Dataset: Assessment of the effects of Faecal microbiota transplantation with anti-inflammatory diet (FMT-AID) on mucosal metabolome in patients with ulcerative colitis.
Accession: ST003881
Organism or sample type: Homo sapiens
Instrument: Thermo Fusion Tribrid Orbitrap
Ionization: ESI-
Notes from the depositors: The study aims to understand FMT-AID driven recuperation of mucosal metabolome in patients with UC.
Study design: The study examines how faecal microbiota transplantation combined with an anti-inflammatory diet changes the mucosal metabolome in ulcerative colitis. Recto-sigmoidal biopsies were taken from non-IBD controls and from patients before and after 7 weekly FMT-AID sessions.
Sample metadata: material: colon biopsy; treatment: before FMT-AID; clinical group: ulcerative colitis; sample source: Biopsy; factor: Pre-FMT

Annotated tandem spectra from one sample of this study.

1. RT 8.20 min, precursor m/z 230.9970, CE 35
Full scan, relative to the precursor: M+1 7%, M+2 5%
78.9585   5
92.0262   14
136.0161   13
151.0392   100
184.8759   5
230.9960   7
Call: Ion C8H7O6S-, likely [M-H]- of C8H8O6S; structure open. Estimated probability 0.98.
Structure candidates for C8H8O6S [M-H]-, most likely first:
methyl-4-hydroxybenzoate O-sulfate, COC(=O)c1ccc(OS(=O)(=O)O)cc1, p=49%
Vanillin-4-sulfate, COc1cc(C=O)ccc1OS(=O)(=O)O, p=4%
COC(=O)c1cccc(OS(=O)(=O)O)c1 (in silico), p=3%
not listed, p=44%
Annotated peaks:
92.0262: C6H4O-•
136.0161: C7H4O3-•
151.0392: C8H7O3- (loss of SO3)
230.9960: C8H7O6S- (precursor)

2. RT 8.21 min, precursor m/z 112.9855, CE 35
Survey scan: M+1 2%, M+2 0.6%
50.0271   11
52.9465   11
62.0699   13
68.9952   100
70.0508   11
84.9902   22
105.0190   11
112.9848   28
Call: Ion C2F3O2-, likely [M-H]- of C2HF3O2; structure open. Likely class: Carboxylic acids and derivatives. Estimated probability 0.98.
Structure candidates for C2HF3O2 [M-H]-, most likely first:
Trifluoroacetic acid, O=C(O)C(F)(F)F, p=50%
2,2-difluoro-2-hydroxyacetyl fluoride, O=C(F)C(O)(F)F, p=17%
not listed, p=33%
Annotated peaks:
68.9952: CF3- (loss of CO2)
84.9902: CF3O- (loss of CO)
112.9848: C2F3O2- (precursor)

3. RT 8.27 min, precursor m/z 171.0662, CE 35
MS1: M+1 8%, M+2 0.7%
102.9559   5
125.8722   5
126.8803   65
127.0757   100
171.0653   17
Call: Ion C8H11O4-, likely [M-H]- of C8H12O4; structure open. Estimated probability 0.98.
Structure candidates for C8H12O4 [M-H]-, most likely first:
1,4-Cyclohexanedicarboxylic acid, O=C(O)C1CCC(C(=O)O)CC1, p=20%
cyclohexane-1,1-dicarboxylic acid, O=C(O)C1(C(=O)O)CCCCC1, p=7%
1,2-Cyclohexanedicarboxylic acid, O=C(O)C1CCCCC1C(=O)O, p=6%
1,3-Cyclohexanedicarboxylic acid, O=C(O)C1CCCC(C(=O)O)C1, p=5%
not listed, p=62%
Annotated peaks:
127.0757: C7H11O2- (loss of CO2)
171.0653: C8H11O4- (precursor)

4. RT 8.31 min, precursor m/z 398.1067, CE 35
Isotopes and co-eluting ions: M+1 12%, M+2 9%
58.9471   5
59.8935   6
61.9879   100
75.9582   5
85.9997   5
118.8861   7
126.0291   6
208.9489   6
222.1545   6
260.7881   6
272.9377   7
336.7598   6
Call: Not annotated.

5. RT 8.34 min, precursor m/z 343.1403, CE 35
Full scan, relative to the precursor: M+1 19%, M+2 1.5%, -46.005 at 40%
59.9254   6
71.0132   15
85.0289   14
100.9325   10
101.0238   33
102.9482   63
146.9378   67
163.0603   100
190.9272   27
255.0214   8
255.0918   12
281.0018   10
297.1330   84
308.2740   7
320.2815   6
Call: Ion formula C16H23O8-; adduct and structure open. Estimated probability 1.00.
Annotated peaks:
71.0132: C3H3O2-
85.0289: C4H5O2-
101.0238: C4H5O3-
163.0603: C6H11O5- (loss of C10H12O3)
297.1330: C15H21O6- (loss of CH2O2)

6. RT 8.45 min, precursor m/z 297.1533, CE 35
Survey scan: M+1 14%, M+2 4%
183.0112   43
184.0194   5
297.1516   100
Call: Ion C16H25O3S-, likely [M-H]- of C16H26O3S; structure open. Likely class: Benzene and substituted derivatives. Estimated probability 0.99.
Structure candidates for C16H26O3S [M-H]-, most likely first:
4-decan-3-ylbenzenesulfonic acid, CCCCCCCC(CC)c1ccc(S(=O)(=O)O)cc1, p=19%
4-decan-2-ylbenzenesulfonic acid, CCCCCCCCC(C)c1ccc(S(=O)(=O)O)cc1, p=7%
4-decylbenzenesulfonic acid, CCCCCCCCCCc1ccc(S(=O)(=O)O)cc1, p=5%
4-decan-5-ylbenzenesulfonic acid, CCCCCC(CCCC)c1ccc(S(=O)(=O)O)cc1, p=4%
C10-LAS, CCCCCCC(CCC)c1ccc(S(=O)(=O)O)cc1, p=4%
not listed, p=61%
Annotated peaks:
183.0112: C8H7O3S- (loss of C8H18)
184.0194: C8H8O3S-•
297.1516: C16H25O3S- (precursor)

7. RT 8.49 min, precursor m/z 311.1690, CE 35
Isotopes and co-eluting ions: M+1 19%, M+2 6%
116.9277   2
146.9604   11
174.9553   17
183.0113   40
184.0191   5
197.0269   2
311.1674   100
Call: Ion C17H27O3S-, likely [M-H]- of C17H28O3S; structure open. Estimated probability 0.99.
Structure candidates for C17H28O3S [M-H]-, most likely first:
4-undecan-3-ylbenzenesulfonic acid, CCCCCCCCC(CC)c1ccc(S(=O)(=O)O)cc1, p=12%
4-undecan-6-ylbenzenesulfonic acid, CCCCCC(CCCCC)c1ccc(S(=O)(=O)O)cc1, p=11%
4-undecan-2-ylbenzenesulfonic acid, CCCCCCCCCC(C)c1ccc(S(=O)(=O)O)cc1, p=6%
C11-LAS, CCCCCCC(CCCC)c1ccc(S(=O)(=O)O)cc1, p=5%
not listed, p=66%
Annotated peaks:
183.0113: C8H7O3S- (loss of C9H20)
184.0191: C8H8O3S-•
197.0269: C9H9O3S- (loss of C8H18)
311.1674: C17H27O3S- (precursor)

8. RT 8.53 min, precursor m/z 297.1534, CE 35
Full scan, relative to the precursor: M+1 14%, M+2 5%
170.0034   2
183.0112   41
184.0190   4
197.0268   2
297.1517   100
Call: Ion C16H25O3S-, likely [M-H]- of C16H26O3S; structure open. Likely class: Benzene and substituted derivatives. Estimated probability 1.00.
Structure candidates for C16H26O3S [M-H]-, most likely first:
4-decan-3-ylbenzenesulfonic acid, CCCCCCCC(CC)c1ccc(S(=O)(=O)O)cc1, p=19%
4-decan-2-ylbenzenesulfonic acid, CCCCCCCCC(C)c1ccc(S(=O)(=O)O)cc1, p=7%
4-decylbenzenesulfonic acid, CCCCCCCCCCc1ccc(S(=O)(=O)O)cc1, p=5%
4-decan-5-ylbenzenesulfonic acid, CCCCCC(CCCC)c1ccc(S(=O)(=O)O)cc1, p=4%
C10-LAS, CCCCCCC(CCC)c1ccc(S(=O)(=O)O)cc1, p=4%
not listed, p=61%
Annotated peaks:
183.0112: C8H7O3S- (loss of C8H18)
184.0190: C8H8O3S-•
197.0268: C9H9O3S- (loss of C7H16)
297.1517: C16H25O3S- (precursor)

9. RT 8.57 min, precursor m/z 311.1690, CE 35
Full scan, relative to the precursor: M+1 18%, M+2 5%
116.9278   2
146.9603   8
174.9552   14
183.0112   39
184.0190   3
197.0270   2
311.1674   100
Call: Ion C17H27O3S-, likely [M-H]- of C17H28O3S; structure open. Estimated probability 0.98.
Structure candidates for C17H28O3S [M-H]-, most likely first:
4-undecan-3-ylbenzenesulfonic acid, CCCCCCCCC(CC)c1ccc(S(=O)(=O)O)cc1, p=12%
4-undecan-6-ylbenzenesulfonic acid, CCCCCC(CCCCC)c1ccc(S(=O)(=O)O)cc1, p=11%
4-undecan-2-ylbenzenesulfonic acid, CCCCCCCCCC(C)c1ccc(S(=O)(=O)O)cc1, p=6%
C11-LAS, CCCCCCC(CCCC)c1ccc(S(=O)(=O)O)cc1, p=5%
not listed, p=66%
Annotated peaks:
183.0112: C8H7O3S- (loss of C9H20)
197.0270: C9H9O3S- (loss of C8H18)
311.1674: C17H27O3S- (precursor)

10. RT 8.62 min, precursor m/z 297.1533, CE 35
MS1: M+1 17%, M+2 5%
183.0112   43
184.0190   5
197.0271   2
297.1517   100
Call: Ion C16H25O3S-, likely [M-H]- of C16H26O3S; structure open. Likely class: Benzene and substituted derivatives. Estimated probability 0.99.
Structure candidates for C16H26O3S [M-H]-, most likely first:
4-decan-3-ylbenzenesulfonic acid, CCCCCCCC(CC)c1ccc(S(=O)(=O)O)cc1, p=19%
4-decan-2-ylbenzenesulfonic acid, CCCCCCCCC(C)c1ccc(S(=O)(=O)O)cc1, p=7%
4-decylbenzenesulfonic acid, CCCCCCCCCCc1ccc(S(=O)(=O)O)cc1, p=5%
4-decan-5-ylbenzenesulfonic acid, CCCCCC(CCCC)c1ccc(S(=O)(=O)O)cc1, p=4%
C10-LAS, CCCCCCC(CCC)c1ccc(S(=O)(=O)O)cc1, p=4%
not listed, p=61%
Annotated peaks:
183.0112: C8H7O3S- (loss of C8H18)
184.0190: C8H8O3S-•
197.0271: C9H9O3S- (loss of C7H16)
297.1517: C16H25O3S- (precursor)

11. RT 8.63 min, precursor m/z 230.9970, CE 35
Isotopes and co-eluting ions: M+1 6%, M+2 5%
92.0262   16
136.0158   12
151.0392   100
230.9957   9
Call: Ion C8H7O6S-, likely [M-H]- of C8H8O6S; structure open. Estimated probability 1.00.
Structure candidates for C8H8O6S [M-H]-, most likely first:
methyl-4-hydroxybenzoate O-sulfate, COC(=O)c1ccc(OS(=O)(=O)O)cc1, p=49%
Vanillin-4-sulfate, COc1cc(C=O)ccc1OS(=O)(=O)O, p=4%
COC(=O)c1cccc(OS(=O)(=O)O)c1 (in silico), p=3%
not listed, p=44%
Annotated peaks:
92.0262: C6H4O-•
136.0158: C7H4O3-•
151.0392: C8H7O3- (loss of SO3)
230.9957: C8H7O6S- (precursor)

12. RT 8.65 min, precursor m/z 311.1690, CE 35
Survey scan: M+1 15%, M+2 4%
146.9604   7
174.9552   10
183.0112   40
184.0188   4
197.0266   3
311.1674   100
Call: Ion C17H27O3S-, likely [M-H]- of C17H28O3S; structure open. Likely class: Benzene and substituted derivatives. Estimated probability 0.99.
Structure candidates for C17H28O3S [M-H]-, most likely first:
4-undecan-3-ylbenzenesulfonic acid, CCCCCCCCC(CC)c1ccc(S(=O)(=O)O)cc1, p=12%
4-undecan-6-ylbenzenesulfonic acid, CCCCCC(CCCCC)c1ccc(S(=O)(=O)O)cc1, p=11%
4-undecan-2-ylbenzenesulfonic acid, CCCCCCCCCC(C)c1ccc(S(=O)(=O)O)cc1, p=6%
C11-LAS, CCCCCCC(CCCC)c1ccc(S(=O)(=O)O)cc1, p=5%
not listed, p=66%
Annotated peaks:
183.0112: C8H7O3S- (loss of C9H20)
197.0266: C9H9O3S- (loss of C8H18)
311.1674: C17H27O3S- (precursor)

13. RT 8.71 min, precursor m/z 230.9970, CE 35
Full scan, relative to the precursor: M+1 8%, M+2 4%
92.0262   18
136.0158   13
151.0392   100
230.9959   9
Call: Ion C8H7O6S-, likely [M-H]- of C8H8O6S; structure open. Estimated probability 1.00.
Structure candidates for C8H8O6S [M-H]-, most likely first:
methyl-4-hydroxybenzoate O-sulfate, COC(=O)c1ccc(OS(=O)(=O)O)cc1, p=49%
Vanillin-4-sulfate, COc1cc(C=O)ccc1OS(=O)(=O)O, p=4%
COC(=O)c1cccc(OS(=O)(=O)O)c1 (in silico), p=3%
not listed, p=44%
Annotated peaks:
92.0262: C6H4O-•
136.0158: C7H4O3-•
151.0392: C8H7O3- (loss of SO3)
230.9959: C8H7O6S- (precursor)

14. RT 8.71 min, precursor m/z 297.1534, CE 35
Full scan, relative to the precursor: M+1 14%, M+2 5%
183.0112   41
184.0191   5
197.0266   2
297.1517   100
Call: Ion C16H25O3S-, likely [M-H]- of C16H26O3S; structure open. Likely class: Benzene and substituted derivatives. Estimated probability 1.00.
Structure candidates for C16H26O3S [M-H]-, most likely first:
4-decan-3-ylbenzenesulfonic acid, CCCCCCCC(CC)c1ccc(S(=O)(=O)O)cc1, p=19%
4-decan-2-ylbenzenesulfonic acid, CCCCCCCCC(C)c1ccc(S(=O)(=O)O)cc1, p=7%
4-decylbenzenesulfonic acid, CCCCCCCCCCc1ccc(S(=O)(=O)O)cc1, p=5%
4-decan-5-ylbenzenesulfonic acid, CCCCCC(CCCC)c1ccc(S(=O)(=O)O)cc1, p=4%
C10-LAS, CCCCCCC(CCC)c1ccc(S(=O)(=O)O)cc1, p=4%
not listed, p=61%
Annotated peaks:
183.0112: C8H7O3S- (loss of C8H18)
184.0191: C8H8O3S-•
197.0266: C9H9O3S- (loss of C7H16)
297.1517: C16H25O3S- (precursor)

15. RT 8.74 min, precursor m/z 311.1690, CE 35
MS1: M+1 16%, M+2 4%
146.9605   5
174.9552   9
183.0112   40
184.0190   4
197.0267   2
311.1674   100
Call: Ion C17H27O3S-, likely [M-H]- of C17H28O3S; structure open. Estimated probability 1.00.
Structure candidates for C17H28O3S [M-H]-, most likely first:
4-undecan-3-ylbenzenesulfonic acid, CCCCCCCCC(CC)c1ccc(S(=O)(=O)O)cc1, p=12%
4-undecan-6-ylbenzenesulfonic acid, CCCCCC(CCCCC)c1ccc(S(=O)(=O)O)cc1, p=11%
4-undecan-2-ylbenzenesulfonic acid, CCCCCCCCCC(C)c1ccc(S(=O)(=O)O)cc1, p=6%
C11-LAS, CCCCCCC(CCCC)c1ccc(S(=O)(=O)O)cc1, p=5%
not listed, p=66%
Annotated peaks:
183.0112: C8H7O3S- (loss of C9H20)
197.0267: C9H9O3S- (loss of C8H18)
311.1674: C17H27O3S- (precursor)

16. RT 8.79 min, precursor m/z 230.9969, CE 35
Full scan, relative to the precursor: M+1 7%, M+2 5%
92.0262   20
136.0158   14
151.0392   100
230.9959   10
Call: Ion C8H7O6S-, likely [M-H]- of C8H8O6S; structure open. Estimated probability 1.00.
Structure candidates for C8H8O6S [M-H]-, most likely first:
methyl-4-hydroxybenzoate O-sulfate, COC(=O)c1ccc(OS(=O)(=O)O)cc1, p=49%
Vanillin-4-sulfate, COc1cc(C=O)ccc1OS(=O)(=O)O, p=4%
COC(=O)c1cccc(OS(=O)(=O)O)c1 (in silico), p=3%
not listed, p=44%
Annotated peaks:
92.0262: C6H4O-•
136.0158: C7H4O3-•
151.0392: C8H7O3- (loss of SO3)
230.9959: C8H7O6S- (precursor)

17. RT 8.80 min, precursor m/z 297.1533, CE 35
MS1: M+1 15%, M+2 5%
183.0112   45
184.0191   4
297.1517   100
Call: Ion C16H25O3S-, likely [M-H]- of C16H26O3S; structure open. Estimated probability 1.00.
Structure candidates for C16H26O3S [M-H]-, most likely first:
4-decan-3-ylbenzenesulfonic acid, CCCCCCCC(CC)c1ccc(S(=O)(=O)O)cc1, p=19%
4-decan-2-ylbenzenesulfonic acid, CCCCCCCCC(C)c1ccc(S(=O)(=O)O)cc1, p=7%
4-decylbenzenesulfonic acid, CCCCCCCCCCc1ccc(S(=O)(=O)O)cc1, p=5%
4-decan-5-ylbenzenesulfonic acid, CCCCCC(CCCC)c1ccc(S(=O)(=O)O)cc1, p=4%
C10-LAS, CCCCCCC(CCC)c1ccc(S(=O)(=O)O)cc1, p=4%
not listed, p=61%
Annotated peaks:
183.0112: C8H7O3S- (loss of C8H18)
297.1517: C16H25O3S- (precursor)

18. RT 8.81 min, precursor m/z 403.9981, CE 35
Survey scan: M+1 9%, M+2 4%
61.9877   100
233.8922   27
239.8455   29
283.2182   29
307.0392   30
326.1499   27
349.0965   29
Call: Unknown.

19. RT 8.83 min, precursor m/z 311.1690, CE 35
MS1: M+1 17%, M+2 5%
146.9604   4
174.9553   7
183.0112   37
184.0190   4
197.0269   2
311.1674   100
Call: Ion C17H27O3S-, likely [M-H]- of C17H28O3S; structure open. Estimated probability 1.00.
Structure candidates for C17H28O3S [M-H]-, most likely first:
4-undecan-3-ylbenzenesulfonic acid, CCCCCCCCC(CC)c1ccc(S(=O)(=O)O)cc1, p=12%
4-undecan-6-ylbenzenesulfonic acid, CCCCCC(CCCCC)c1ccc(S(=O)(=O)O)cc1, p=11%
4-undecan-2-ylbenzenesulfonic acid, CCCCCCCCCC(C)c1ccc(S(=O)(=O)O)cc1, p=6%
C11-LAS, CCCCCCC(CCCC)c1ccc(S(=O)(=O)O)cc1, p=5%
not listed, p=66%
Annotated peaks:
183.0112: C8H7O3S- (loss of C9H20)
184.0190: C8H8O3S-•
197.0269: C9H9O3S- (loss of C8H18)
311.1674: C17H27O3S- (precursor)

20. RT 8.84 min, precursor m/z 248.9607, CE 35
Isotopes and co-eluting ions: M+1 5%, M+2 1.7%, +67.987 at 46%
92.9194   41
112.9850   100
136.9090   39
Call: Not annotated.

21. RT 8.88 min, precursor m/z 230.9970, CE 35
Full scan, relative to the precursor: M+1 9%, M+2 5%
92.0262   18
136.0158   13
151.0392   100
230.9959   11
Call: Ion C8H7O6S-, likely [M-H]- of C8H8O6S; structure open. Estimated probability 1.00.
Structure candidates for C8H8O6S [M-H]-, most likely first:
methyl-4-hydroxybenzoate O-sulfate, COC(=O)c1ccc(OS(=O)(=O)O)cc1, p=49%
Vanillin-4-sulfate, COc1cc(C=O)ccc1OS(=O)(=O)O, p=4%
COC(=O)c1cccc(OS(=O)(=O)O)c1 (in silico), p=3%
not listed, p=44%
Annotated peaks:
92.0262: C6H4O-•
136.0158: C7H4O3-•
151.0392: C8H7O3- (loss of SO3)
230.9959: C8H7O6S- (precursor)

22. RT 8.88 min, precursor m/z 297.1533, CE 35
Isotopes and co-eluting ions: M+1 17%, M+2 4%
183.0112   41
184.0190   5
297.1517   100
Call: Ion C16H25O3S-, likely [M-H]- of C16H26O3S; structure open. Estimated probability 1.00.
Structure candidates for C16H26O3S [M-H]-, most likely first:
4-decan-3-ylbenzenesulfonic acid, CCCCCCCC(CC)c1ccc(S(=O)(=O)O)cc1, p=19%
4-decan-2-ylbenzenesulfonic acid, CCCCCCCCC(C)c1ccc(S(=O)(=O)O)cc1, p=7%
4-decylbenzenesulfonic acid, CCCCCCCCCCc1ccc(S(=O)(=O)O)cc1, p=5%
4-decan-5-ylbenzenesulfonic acid, CCCCCC(CCCC)c1ccc(S(=O)(=O)O)cc1, p=4%
C10-LAS, CCCCCCC(CCC)c1ccc(S(=O)(=O)O)cc1, p=4%
not listed, p=61%
Annotated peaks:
183.0112: C8H7O3S- (loss of C8H18)
184.0190: C8H8O3S-•
297.1517: C16H25O3S- (precursor)

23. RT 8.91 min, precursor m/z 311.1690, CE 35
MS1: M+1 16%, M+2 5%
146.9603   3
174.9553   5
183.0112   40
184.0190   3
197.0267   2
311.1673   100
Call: Ion C17H27O3S-, likely [M-H]- of C17H28O3S; structure open. Estimated probability 0.98.
Structure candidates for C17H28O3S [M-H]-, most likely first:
4-undecan-3-ylbenzenesulfonic acid, CCCCCCCCC(CC)c1ccc(S(=O)(=O)O)cc1, p=13%
4-undecan-6-ylbenzenesulfonic acid, CCCCCC(CCCCC)c1ccc(S(=O)(=O)O)cc1, p=11%
C11-LAS, CCCCCCC(CCCC)c1ccc(S(=O)(=O)O)cc1, p=7%
4-undecan-2-ylbenzenesulfonic acid, CCCCCCCCCC(C)c1ccc(S(=O)(=O)O)cc1, p=7%
not listed, p=62%
Annotated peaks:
183.0112: C8H7O3S- (loss of C9H20)
197.0267: C9H9O3S- (loss of C8H18)
311.1673: C17H27O3S- (precursor)

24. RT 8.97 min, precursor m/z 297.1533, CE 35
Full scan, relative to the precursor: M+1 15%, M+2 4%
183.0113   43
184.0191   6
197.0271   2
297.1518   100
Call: Ion C16H25O3S-, likely [M-H]- of C16H26O3S; structure open. Estimated probability 1.00.
Structure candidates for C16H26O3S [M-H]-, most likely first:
4-decan-3-ylbenzenesulfonic acid, CCCCCCCC(CC)c1ccc(S(=O)(=O)O)cc1, p=19%
4-decan-2-ylbenzenesulfonic acid, CCCCCCCCC(C)c1ccc(S(=O)(=O)O)cc1, p=7%
4-decylbenzenesulfonic acid, CCCCCCCCCCc1ccc(S(=O)(=O)O)cc1, p=5%
4-decan-5-ylbenzenesulfonic acid, CCCCCC(CCCC)c1ccc(S(=O)(=O)O)cc1, p=4%
C10-LAS, CCCCCCC(CCC)c1ccc(S(=O)(=O)O)cc1, p=4%
not listed, p=61%
Annotated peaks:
183.0113: C8H7O3S- (loss of C8H18)
184.0191: C8H8O3S-•
197.0271: C9H9O3S- (loss of C7H16)
297.1518: C16H25O3S- (precursor)

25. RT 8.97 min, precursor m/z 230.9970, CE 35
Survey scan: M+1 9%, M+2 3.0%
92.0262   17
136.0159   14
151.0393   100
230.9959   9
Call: Ion C8H7O6S-, likely [M-H]- of C8H8O6S; structure open. Estimated probability 1.00.
Structure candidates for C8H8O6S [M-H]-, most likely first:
methyl-4-hydroxybenzoate O-sulfate, COC(=O)c1ccc(OS(=O)(=O)O)cc1, p=49%
Vanillin-4-sulfate, COc1cc(C=O)ccc1OS(=O)(=O)O, p=4%
COC(=O)c1cccc(OS(=O)(=O)O)c1 (in silico), p=3%
not listed, p=44%
Annotated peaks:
92.0262: C6H4O-•
136.0159: C7H4O3-•
151.0393: C8H7O3- (loss of SO3)
230.9959: C8H7O6S- (precursor)
